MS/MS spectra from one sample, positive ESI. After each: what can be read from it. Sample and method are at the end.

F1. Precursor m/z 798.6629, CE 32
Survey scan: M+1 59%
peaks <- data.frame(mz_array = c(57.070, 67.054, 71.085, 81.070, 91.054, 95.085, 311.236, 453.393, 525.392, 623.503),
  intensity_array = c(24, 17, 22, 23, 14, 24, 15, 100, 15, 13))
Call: Lipid: TG 47:6 (C50H84O6, [M+NH4]+). Retention time: 569 s.
Peaks:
57.070 = C4H9+
67.054 = C5H7+
71.085 = C5H11+
81.070 = C6H9+
91.054 = C7H7+
95.085 = C7H11+
311.236 = C22H31O+
453.393 = C28H53O4+
525.392 = C34H53O4+
623.503 = C41H67O4+

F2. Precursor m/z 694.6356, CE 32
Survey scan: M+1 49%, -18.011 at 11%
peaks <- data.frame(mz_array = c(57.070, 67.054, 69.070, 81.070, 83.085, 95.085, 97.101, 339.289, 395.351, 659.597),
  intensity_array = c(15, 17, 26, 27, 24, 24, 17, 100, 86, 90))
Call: diacylglycerol; DG 18:1_22:1; C43H80O5; [M+NH4]+. Retention time: 571 s.
Peaks:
57.070 = C4H9+
67.054 = C5H7+
69.070 = C5H9+
81.070 = C6H9+
83.085 = C6H11+
95.085 = C7H11+
97.101 = C7H13+
339.289 = C21H39O3+
395.351 = C25H47O3+
659.597 = C43H79O4+ (H2O + NH3 lost)

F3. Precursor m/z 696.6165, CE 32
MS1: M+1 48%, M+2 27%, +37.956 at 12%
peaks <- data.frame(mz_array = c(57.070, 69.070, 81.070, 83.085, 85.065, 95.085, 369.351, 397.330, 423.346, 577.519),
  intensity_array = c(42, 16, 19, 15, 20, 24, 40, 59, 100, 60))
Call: triacylglycerol; TG 39:1; C42H78O6; [M+NH4]+. Retention time: 570 s.
Peaks:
57.070 = C4H9+
69.070 = C5H9+
81.070 = C6H9+
83.085 = C6H11+
85.065 = C5H9O+
95.085 = C7H11+
369.351 = C27H45+
397.330 = C24H45O4+
423.346 = C26H47O4+
577.519 = C37H69O4+

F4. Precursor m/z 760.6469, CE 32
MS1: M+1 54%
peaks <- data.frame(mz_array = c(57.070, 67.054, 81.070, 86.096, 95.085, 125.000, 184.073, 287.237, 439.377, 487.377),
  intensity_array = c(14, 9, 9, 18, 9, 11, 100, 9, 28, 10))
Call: Precursor ion composition C47H86NO6+; no structure assigned. Retention time: 569 s.
Peaks:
57.070 = C4H9+
67.054 = C5H7+
81.070 = C6H9+
86.096 = C5H12N+
95.085 = C7H11+
184.073 = C9H12O4+•
287.237 = C20H31O+
439.377 = C27H51O4+
487.377 = C31H51O4+

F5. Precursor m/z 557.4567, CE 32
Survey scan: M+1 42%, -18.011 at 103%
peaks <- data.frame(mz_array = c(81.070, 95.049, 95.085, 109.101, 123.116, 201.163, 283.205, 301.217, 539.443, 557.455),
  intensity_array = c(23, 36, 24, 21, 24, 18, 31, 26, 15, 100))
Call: Ion formula probably C36H61O4+. Estimated probability 0.86. Retention time: 571 s.
Peaks:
81.070 = C6H9+
95.049 = C6H7O+
95.085 = C7H11+
109.101 = C8H13+
201.163 = C15H21+
283.205 = C20H27O+
301.217 = C20H29O2+
539.443 = C36H59O3+ (H2O lost)
557.455 = C36H61O4+ (precursor)

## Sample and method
Organism or sample type: Mus musculus
Instrument: Thermo Q Exactive HF hybrid Orbitrap
Medium: standard chow diet
Material: liver
Dataset: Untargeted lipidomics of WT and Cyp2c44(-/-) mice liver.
